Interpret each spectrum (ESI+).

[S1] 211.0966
149.060|1.000 = C9H9O2+ (loss of C2H6O2)
105.034|0.590 = C7H5O+ (loss of C4H10O3)
150.063|0.109
126.022|0.057
106.037|0.046
89.060|0.035
70.066|0.027
95.049|0.027
151.112|0.025
151.039|0.024
57.070|0.023
195.123|0.020
Assignment: Likely formula C11H14O4 ([M+H]+, ion C11H15O4+). Class: Benzene and substituted derivatives. It comes off at 0.6 min.
Structure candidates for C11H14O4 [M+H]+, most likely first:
  2-(2-Hydroxyethoxy)ethyl benzoate, O=C(OCCOCCO)c1ccccc1: 0.56
  other: 0.44

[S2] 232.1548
85.029|1.000 = C4H5O2+ (loss of C7H17NO2)
74.060|0.734 = C3H8NO+ (loss of C8H14O3)
86.097|0.352 = C5H12N+ (loss of C6H10O4)
232.155|0.312 = C11H22NO4+ precursor
173.081|0.231 = C8H13O4+ (loss of C3H9N)
132.102|0.184 = C6H14NO2+ (loss of C5H8O2)
217.107|0.150
187.144|0.129
208.955|0.094
60.081|0.083 = C3H10N+ (loss of C8H12O4)
56.050|0.069 = C3H6N+ (loss of C8H16O4)
86.032|0.054
70.066|0.053 = C4H8N+ (loss of C7H14O4)
72.081|0.048 = C4H10N+ (loss of C7H12O4)
155.071|0.044 = C8H11O3+ (loss of C3H11NO)
95.086|0.040
91.892|0.035
174.085|0.034
111.044|0.033
199.097|0.032
101.060|0.029
73.029|0.029
223.215|0.028
55.055|0.025
67.076|0.022
Assignment: [M+H]+ of CAR 4:0, C11H21NO4 (rule-based lipid annotation). It comes off at 0.6 min.

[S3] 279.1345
116.071|1.000 = C5H10NO2+ (loss of C9H9NO2)
136.076|0.978 = C8H10NO+ tyrosine immonium
149.024|0.273 = C8H5O3+ (loss of C6H14N2O)
70.066|0.139 = C4H8N+ pyrrolinium (proline/pyrrolidine immonium)
165.055|0.138
279.134|0.125 = C14H19N2O4+ precursor
137.079|0.086
120.081|0.086
235.144|0.074
147.044|0.070 = C9H7O2+ (loss of C5H12N2O2)
183.066|0.064
80.948|0.050
117.074|0.047
119.049|0.039 = C8H7O+ (loss of C6H12N2O3)
114.055|0.039 = C5H8NO2+ (loss of C9H11NO2)
91.054|0.038 = C7H7+ benzyl/tropylium
91.891|0.037
57.070|0.034
248.718|0.031
152.177|0.029
192.841|0.028
64.978|0.025
Assignment: C14H18N2O4, seen as [M+H]+. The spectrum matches tyrosyl-proline, NC(Cc1ccc(O)cc1)C(=O)N1CCCC1C(=O)O (MSI level 2). Belongs to Carboxylic acids and derivatives. It comes off at 0.7 min.

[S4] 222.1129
222.113|1.000 = C12H16NO3+ precursor
120.081|0.908 = C8H10N+ (loss of C4H6O3)
58.066|0.608 = C3H8N+ (loss of C9H8O3)
119.049|0.584 = C8H7O+ (loss of C4H9NO2)
166.087|0.502 = C9H12NO2+ (loss of C3H4O)
178.123|0.499 = C11H16NO+ (loss of CO2)
165.055|0.259 = C9H9O3+ (loss of C3H7N)
177.103|0.197
91.054|0.183 = C7H7+ (loss of C5H9NO3)
93.070|0.158 = C7H9+ (loss of C5H7NO3)
135.044|0.156 = C8H7O2+ (loss of C4H9NO)
163.039|0.147 = C9H7O3+ (loss of C3H9N)
121.065|0.146 = C8H9O+ (loss of C4H7NO2)
101.060|0.112 = C5H9O2+ (loss of C7H7NO)
155.975|0.092
200.973|0.088
60.081|0.076 = C3H10N+ (loss of C9H6O3)
179.126|0.074
79.055|0.063 = C6H7+ (loss of C6H9NO3)
149.024|0.056 = C8H5O3+ (loss of C4H11N)
137.964|0.053
141.959|0.047
113.964|0.046
105.034|0.040 = C7H5O+ (loss of C5H11NO2)
121.084|0.039
91.892|0.035
177.957|0.033
156.983|0.031
Assignment: Composition C12H16NO3+; not identified further. It comes off at 0.9 min.

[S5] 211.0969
149.060|1.000 = C9H9O2+ (loss of C2H6O2)
105.034|0.561 = C7H5O+ (loss of C4H10O3)
150.063|0.101
106.037|0.053
192.102|0.033
151.039|0.032
95.049|0.029
58.066|0.023
89.060|0.022
Assignment: Likely formula C11H14O4 ([M+H]+, ion C11H15O4+). Class: Benzene and substituted derivatives. It comes off at 0.9 min.
Structure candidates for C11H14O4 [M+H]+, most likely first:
  2-(2-Hydroxyethoxy)ethyl benzoate, O=C(OCCOCCO)c1ccccc1: 0.57
  other: 0.43

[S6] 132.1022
86.097|1.000 = C5H12N+ (loss of CH2O2)
106.992|0.108
125.003|0.105
72.938|0.093
97.008|0.070
87.100|0.069
72.081|0.065 = C4H10N+ (loss of C2H4O2)
113.964|0.060
86.060|0.052 = C4H8NO+ (loss of C2H6O)
90.948|0.047
132.102|0.045 = C6H14NO2+ precursor
70.065|0.042 = C4H8N+ (loss of C2H6O2)
72.045|0.042 = C3H6NO+ (loss of C3H8O)
114.092|0.040
90.055|0.036
88.076|0.035
69.070|0.032
115.123|0.028
60.045|0.026
71.049|0.025
91.054|0.023
88.040|0.022
Assignment: Likely formula C6H13NO2 ([M+H]+, ion C6H14NO2+). Class: Carboxylic acids and derivatives. It comes off at 1.0 min.

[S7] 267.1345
74.060|1.000 = C3H8NO+ (loss of C10H11NO3)
166.087|0.427 = C9H12NO2+ (loss of C4H7NO2)
105.034|0.371
163.076|0.313
120.081|0.255 = C8H10N+ (loss of C5H9NO4)
87.044|0.188
267.135|0.126 = C13H19N2O4+ precursor
250.144|0.115
221.129|0.098 = C12H17N2O2+ (loss of CH2O2)
72.081|0.077 = C4H10N+ (loss of C9H9NO4)
249.124|0.072 = C13H17N2O3+ (loss of H2O)
265.186|0.056
263.042|0.055
176.190|0.050
208.039|0.049
221.911|0.049
56.050|0.049 = C3H6N+
79.012|0.045
58.947|0.038
Assignment: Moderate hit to H-Thr-Phe-OH, CC(O)C(N)C(=O)NC(Cc1ccccc1)C(=O)O; C13H18N2O4 as [M+H]+. The formula is firmer than the structure. (Organic acids and derivatives > Carboxylic acids and derivatives). It comes off at 1.0 min.

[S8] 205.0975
188.071|1.000 = C11H10NO2+ (loss of NH3)
146.060|0.798 = C9H8NO+ (loss of C2H5NO)
189.074|0.127
144.081|0.117 = C10H10N+ (loss of CH3NO2)
147.064|0.079
159.092|0.077 = C10H11N2+ (loss of CH2O2)
118.065|0.075 = C8H8N+ (loss of C3H5NO2)
170.060|0.044 = C11H8NO+ (loss of H2O + NH3)
132.081|0.040 = C9H10N+ (loss of C2H3NO2)
Assignment: C11H12N2O2, seen as [M+H]+. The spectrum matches Tryptophan, NC(Cc1c[nH]c2ccccc12)C(=O)O (MSI level 2). The spectrum does not separate it from O=C(O)CNCc1c[nH]c2ccccc12. Class: Organoheterocyclic compounds / Indoles and derivatives. It comes off at 1.0 min.

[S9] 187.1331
109.101|1.000 = C8H13+ (loss of C2H6O3)
67.055|0.556 = C5H7+ (loss of C5H12O3)
129.055|0.543 = C6H9O3+ (loss of C4H10)
146.060|0.532
111.081|0.371 = C7H11O+ (loss of C3H8O2)
163.941|0.334
109.065|0.331 = C7H9O+ (loss of C3H10O2)
125.096|0.326 = C8H13O+ (loss of C2H6O2)
128.951|0.294
55.935|0.287
81.070|0.277 = C6H9+ (loss of C4H10O3)
119.975|0.220
105.935|0.217
123.081|0.189 = C8H11O+ (loss of C2H8O2)
135.946|0.189
100.076|0.185
153.091|0.183 = C9H13O2+ (loss of CH6O)
111.044|0.175
72.081|0.173
118.065|0.173
117.959|0.171
116.952|0.171
118.968|0.170
95.086|0.167 = C7H11+ (loss of C3H8O3)
155.107|0.164 = C9H15O2+ (loss of CH4O)
173.118|0.141 = C9H17O3+ (loss of CH2)
83.086|0.134 = C6H11+ (loss of C4H8O3)
71.050|0.130 = C4H7O+ (loss of C6H12O2)
Assignment: Likely formula C10H18O3 ([M+H]+, ion C10H19O3+). It comes off at 1.1 min.

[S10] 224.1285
224.128|1.000 = C12H18NO3+ precursor
165.055|0.382 = C9H9O3+ (loss of C3H9N)
93.070|0.325 = C7H9+ (loss of C5H9NO3)
121.065|0.181 = C8H9O+ (loss of C4H9NO2)
58.066|0.147 = C3H8N+ (loss of C9H10O3)
136.076|0.116 = C8H10NO+ (loss of C4H8O2)
79.055|0.102 = C6H7+ (loss of C6H11NO3)
151.039|0.092 = C8H7O3+ (loss of C4H11N)
60.081|0.080 = C3H10N+ (loss of C9H8O3)
155.975|0.075
119.050|0.064 = C8H7O+ (loss of C4H11NO2)
91.054|0.061 = C7H7+ (loss of C5H11NO3)
200.973|0.058
113.964|0.049
177.957|0.049
141.959|0.043
101.060|0.040 = C5H9O2+ (loss of C7H9NO)
166.058|0.040
87.044|0.036 = C4H7O2+ (loss of C8H11NO)
182.082|0.032 = C9H12NO3+ (loss of C3H6)
137.964|0.030
105.034|0.029 = C7H5O+ (loss of C5H13NO2)
107.049|0.028 = C7H7O+ (loss of C5H11NO2)
120.053|0.026
159.969|0.025
156.983|0.024
73.029|0.024 = C3H5O2+ (loss of C9H13NO)
95.049|0.022 = C6H7O+ (loss of C6H11NO2)
Assignment: Composition C12H18NO3+; not identified further. It comes off at 1.2 min.

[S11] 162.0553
162.055|1.000 = C9H8NO2+ precursor
105.034|0.666 = C7H5O+ (loss of C2H3NO)
84.960|0.145
134.060|0.100 = C8H8NO+ (loss of CO)
144.045|0.076 = C9H6NO+ (loss of H2O)
116.071|0.071
116.050|0.060 = C8H6N+ (loss of CH2O2)
114.956|0.020
106.037|0.020
117.980|0.019
102.970|0.017
113.964|0.017
143.997|0.015
Assignment: Likely formula C9H7NO2 ([M+H]+, ion C9H8NO2+). It comes off at 1.7 min.

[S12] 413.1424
162.041|1.000 = C6H4N5O+
136.062|0.948 = C5H6N5+
281.100|0.818 = C10H13N6O4+ (loss of C5H8O4)
120.066|0.209 = C4H10NO3+
70.065|0.114
321.087|0.093
74.060|0.062 = C3H8NO+
327.881|0.059
115.953|0.059
361.095|0.057
134.052|0.057
124.025|0.057
137.066|0.056
219.081|0.055
211.866|0.052
118.874|0.052
Assignment: [M+H]+ of C15H20N6O8. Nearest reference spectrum N6-Threonylcarbamoyladenosine, CC(O)C(NC(=O)Nc1ncnc2c1ncn2C1OC(CO)C(O)C1O)C(=O)O; the fit is partial, so an isomer is as likely. (Nucleosides, nucleotides, and analogues / Purine nucleosides). It comes off at 1.8 min.

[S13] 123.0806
123.081|1.000 = C8H11O+ precursor
79.018|0.358 = C5H3O+ (loss of C3H8)
79.054|0.175 = C6H7+ (loss of C2H4O)
96.045|0.136
70.013|0.128
80.050|0.112
88.023|0.091
112.039|0.064
56.965|0.059
89.060|0.058
95.049|0.055 = C6H7O+ (loss of C2H4)
81.070|0.047 = C6H9+ (loss of C2H2O)
67.055|0.045 = C5H7+ (loss of C3H4O)
105.034|0.044
100.024|0.037
95.086|0.037 = C7H11+ (loss of CO)
105.070|0.036 = C8H9+ (loss of H2O)
97.008|0.033
93.070|0.030 = C7H9+ (loss of CH2O)
82.014|0.029
107.070|0.027
73.048|0.022
59.890|0.022
Assignment: Composition C8H11O+; not identified further. May be an in-source fragment. It comes off at 1.8 min.

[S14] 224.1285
224.129|1.000 = C12H18NO3+ precursor
165.055|0.380 = C9H9O3+ (loss of C3H9N)
93.070|0.354 = C7H9+ (loss of C5H9NO3)
121.065|0.263 = C8H9O+ (loss of C4H9NO2)
58.066|0.166 = C3H8N+ (loss of C9H10O3)
79.055|0.141 = C6H7+ (loss of C6H11NO3)
155.975|0.085
60.081|0.081 = C3H10N+ (loss of C9H8O3)
126.022|0.066
113.964|0.057
200.973|0.053
137.965|0.043
177.957|0.043
91.054|0.043 = C7H7+ (loss of C5H11NO3)
207.039|0.040
119.049|0.038 = C8H7O+ (loss of C4H11NO2)
166.058|0.036
178.050|0.033
179.044|0.032
141.959|0.031
208.060|0.028
119.086|0.028 = C9H11+ (loss of C3H7NO3)
91.890|0.025
101.060|0.024 = C5H9O2+ (loss of C7H9NO)
182.962|0.024
149.023|0.024
160.040|0.022
120.053|0.021
Assignment: Composition C12H18NO3+; not identified further. It comes off at 1.9 min.

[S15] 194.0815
91.054|1.000 = C7H7+ benzyl/tropylium
76.040|0.755 = C2H6NO2+ (loss of C8H6O)
135.044|0.114 = C8H7O2+ (loss of C2H5NO)
92.058|0.074
58.066|0.033
Assignment: Best structure, with high confidence: Phenylacetylglycine, O=C(O)CNC(=O)Cc1ccccc1 (C10H11NO3, [M+H]+). Class: Carboxylic acids and derivatives. It comes off at 2.1 min.
Structure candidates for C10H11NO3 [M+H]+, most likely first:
  Phenylacetylglycine, O=C(O)CNC(=O)Cc1ccccc1: 0.93
  other: 0.07

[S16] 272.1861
58.066|1.000 = C3H8N+
272.186|0.808 = C14H26NO4+ precursor
123.117|0.228 = C9H15+ (loss of C5H11NO4)
133.065|0.122 = C9H9O+ (loss of C5H17NO3)
140.144|0.112 = C9H18N+ (loss of C5H8O4)
90.977|0.107
81.070|0.099 = C6H9+ (loss of C8H17NO4)
192.139|0.092 = C12H18NO+ (loss of C2H8O3)
192.910|0.079
248.901|0.061
250.038|0.061
115.039|0.061 = C5H7O3+ (loss of C9H19NO)
151.075|0.057
84.960|0.052
174.900|0.051
119.049|0.051 = C8H7O+ (loss of C6H19NO3)
107.086|0.049 = C8H11+ (loss of C6H15NO4)
206.049|0.049
220.907|0.044
179.070|0.043
91.054|0.043 = C7H7+ (loss of C7H19NO4)
97.085|0.039
99.044|0.037
102.911|0.035
58.889|0.033
62.938|0.032
62.965|0.031
Assignment: Likely formula C14H25NO4 ([M+H]+, ion C14H26NO4+). It comes off at 2.1 min.
Structure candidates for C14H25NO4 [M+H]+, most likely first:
  CC1(C)CC(OC(=O)CCCC(=O)O)CC(C)(C)N1: 0.35
  COC(=O)CCC(=O)OC1CC(C)(C)NC(C)(C)C1: 0.26
  CC(CC(=O)OC1CC(C)(C)NC(C)(C)C1)C(=O)O: 0.05
  other: 0.34

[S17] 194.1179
194.118|1.000 = C11H16NO2+ precursor
135.044|0.500 = C8H7O2+ (loss of C3H9N)
91.054|0.273 = C7H7+ (loss of C4H9NO2)
76.040|0.233 = C2H6NO2+ (loss of C9H10)
58.066|0.145 = C3H8N+ (loss of C8H8O2)
89.060|0.088
59.050|0.062 = C3H7O+ (loss of C8H9NO)
133.101|0.045 = C10H13+ (loss of CH3NO2)
131.951|0.043
136.048|0.038
92.058|0.036
107.049|0.033 = C7H7O+ (loss of C4H9NO)
149.962|0.029
130.017|0.026
73.029|0.026 = C3H5O2+ (loss of C8H11N)
150.091|0.026 = C9H12NO+ (loss of C2H4O)
126.972|0.025
91.891|0.025
134.060|0.024 = C8H8NO+ (loss of C3H8O)
172.977|0.023
85.946|0.020
105.070|0.020
93.070|0.019
177.091|0.019
69.034|0.018
135.117|0.018
159.116|0.018
57.034|0.017
Assignment: Composition C11H16NO2+; not identified further. It comes off at 2.2 min.

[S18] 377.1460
243.088|1.000 = C12H11N4O2+ (loss of C5H10O4)
377.146|0.822 = C17H21N4O6+ precursor
69.034|0.141 = C4H5O+
244.092|0.127
99.044|0.092 = C5H7O2+
57.034|0.087 = C3H5O+
172.087|0.072 = C10H10N3+
71.050|0.050 = C4H7O+
216.077|0.050 = C11H10N3O2+ (loss of C6H11NO4)
359.135|0.042 = C17H19N4O5+ (loss of H2O)
81.034|0.040 = C5H5O+
200.082|0.035 = C11H10N3O+ (loss of C6H11NO5)
75.044|0.029 = C3H7O2+
61.029|0.028 = C2H5O2+
73.029|0.028 = C3H5O2+
71.013|0.025 = C3H3O2+
Assignment: C17H20N4O6, seen as [M+H]+. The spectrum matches Riboflavin, O=c1nc2n(CC(O)C(O)C(O)CO)c3cc(C)c(C)cc3nc-2c(=O)[nH]1 (MSI level 2). Class: Pteridines and derivatives. It comes off at 2.3 min.

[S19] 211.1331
149.060|1.000 = C9H9O2+ (loss of C3H10O)
133.101|0.629 = C10H13+ (loss of C2H6O3)
105.034|0.564 = C7H5O+ (loss of C5H14O2)
193.122|0.157 = C12H17O2+ (loss of H2O)
151.112|0.149 = C10H15O+ (loss of C2H4O2)
71.050|0.146 = C4H7O+ (loss of C8H12O2)
147.117|0.129 = C11H15+ (loss of CH2O2 + H2O)
91.054|0.118 = C7H7+ (loss of C5H12O3)
175.112|0.101 = C12H15O+ (loss of 2 H2O)
131.086|0.079 = C10H11+ (loss of C2H8O3)
211.132|0.072 = C12H19O3+ precursor
105.070|0.072 = C8H9+ (loss of C4H10O3)
93.070|0.070 = C7H9+ (loss of C5H10O3)
150.063|0.068
109.065|0.067 = C7H9O+ (loss of C5H10O2)
81.070|0.063 = C6H9+ (loss of C6H10O3)
125.060|0.063 = C7H9O2+ (loss of C5H10O)
67.055|0.057 = C5H7+ (loss of C7H12O3)
134.105|0.052
107.086|0.052 = C8H11+ (loss of C4H8O3)
119.086|0.050 = C9H11+ (loss of C3H8O3)
79.055|0.049 = C6H7+ (loss of C6H12O3)
149.097|0.046 = C10H13O+ (loss of C2H6O2)
155.071|0.046 = C8H11O3+ (loss of C4H8)
194.126|0.039
165.128|0.039
91.893|0.037
106.037|0.037
Assignment: Composition C12H19O3+; not identified further. It comes off at 2.3 min.

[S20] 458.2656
72.081|1.000 = C4H10N+
206.118|0.951 = C12H16NO2+
222.113|0.907 = C12H16NO3+
458.265|0.426 = C25H36N3O5+ precursor
205.134|0.176 = C12H17N2O+
221.129|0.169 = C12H17N2O2+
107.049|0.146 = C7H7O+
207.121|0.126
165.055|0.120 = C9H9O3+
223.116|0.118
123.044|0.103 = C7H7O2+
112.112|0.078 = C7H14N+
220.134|0.069 = C13H18NO2+
277.191|0.068 = C16H25N2O2+ (loss of C9H11NO3)
293.186|0.062 = C16H25N2O3+ (loss of C9H11NO2)
236.128|0.061 = C13H18NO3+
276.207|0.057 = C16H26N3O+ (loss of C9H10O4)
292.202|0.056 = C16H26N3O2+ (loss of C9H10O3)
149.060|0.050 = C9H9O2+
441.239|0.047 = C25H33N2O5+ (loss of NH3)
294.218|0.044 = C16H28N3O2+ (loss of C9H8O3)
73.085|0.040
310.213|0.037
100.076|0.031
239.139|0.030
223.144|0.022
208.029|0.022
Assignment: Likely formula C25H35N3O5 ([M+H]+, ion C25H36N3O5+). Class: Phenols. It comes off at 2.3 min.
Structure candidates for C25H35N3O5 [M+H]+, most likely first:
  NCCCCN(CCCNC(=O)CCc1ccc(O)cc1)C(=O)CCc1ccc(O)c(O)c1 (in silico): 0.10
  NCCCCN(CCCNC(=O)CCc1ccc(O)c(O)c1)C(=O)CCc1ccc(O)cc1 (in silico): 0.06
  other: 0.84

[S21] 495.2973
495.297|1.000 = C28H39N4O4+ precursor
112.112|0.698 = C7H14N+
100.076|0.597 = C5H10NO+
155.118|0.570 = C8H15N2O+
84.081|0.447 = C5H10N+
98.097|0.363 = C6H12N+
466.269|0.255
253.086|0.201 = C16H13O3+
225.091|0.180 = C15H13O2+
271.097|0.165 = C16H15O4+
129.139|0.161 = C7H17N2+
478.270|0.142 = C28H36N3O4+ (loss of NH3)
56.050|0.124 = C3H6N+
213.092|0.111 = C14H13O2+
72.081|0.109 = C4H10N+
110.097|0.104 = C7H12N+
113.116|0.103
58.066|0.102 = C3H8N+
452.255|0.101 = C26H34N3O4+ (loss of C2H5N)
421.213|0.099 = C25H29N2O4+ (loss of C3H10N2)
70.066|0.094 = C4H8N+
266.089|0.085
467.272|0.072
367.202|0.065 = C22H27N2O3+ (loss of C6H12N2O)
101.079|0.064
226.094|0.062
265.087|0.062 = C17H13O3+
350.175|0.059 = C22H24NO3+ (loss of C6H15N3O)
Assignment: Likely formula C28H38N4O4 ([M+H]+, ion C28H39N4O4+). Class: Macrolactams. It comes off at 2.3 min.
Structure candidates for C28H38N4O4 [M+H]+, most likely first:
  O=C1CC2NCCCNCCCCN(CCCN1)C(=O)CCc1ccc(O)c(c1)Oc1ccc2cc1 (in silico): 0.17
  O=C1CC2NCCCNCCCCN(CCCN1)C(=O)C(Cc1ccc(O)cc1)c1cc2ccc1O (in silico): 0.03
  other: 0.80

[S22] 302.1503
159.092|1.000 = C10H11N2+ (loss of C6H9NO3)
285.124|0.455 = C16H17N2O3+ (loss of NH3)
170.060|0.249 = C11H8NO+ (loss of C5H12N2O2)
116.071|0.226
70.066|0.211
132.081|0.190 = C9H10N+ (loss of C7H10N2O3)
114.055|0.178
144.081|0.140 = C10H10N+ (loss of C6H10N2O3)
130.065|0.102
160.095|0.097
286.127|0.093
236.030|0.077
171.077|0.066
302.151|0.064 = C16H20N3O3+ precursor
172.076|0.050
163.075|0.036
133.084|0.032
257.129|0.031 = C15H17N2O2+ (loss of CH3NO)
160.076|0.030
171.063|0.029
86.097|0.028
125.071|0.026
90.977|0.022
105.034|0.022
Assignment: Formula C16H19N3O3, ion [M+H]+. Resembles trp-pro (C(=O)(O)C1CCCN1C(=O)C(N)Cc1c[nH]c2ccccc12) but not peak for peak; possibly an isomer. (Organic acids and derivatives > Carboxylic acids and derivatives). It comes off at 2.4 min.

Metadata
Source: Mus musculus
Mass spectrometer: Q Exactive
Preparation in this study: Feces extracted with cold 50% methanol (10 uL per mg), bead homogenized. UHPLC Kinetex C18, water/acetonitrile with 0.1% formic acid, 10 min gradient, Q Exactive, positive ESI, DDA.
Material: feces
Method: C18 positive mode DDA Q Exactive
Dataset: Maternal Infant Mouse Antibiotics
Tags: antibiotics, milk
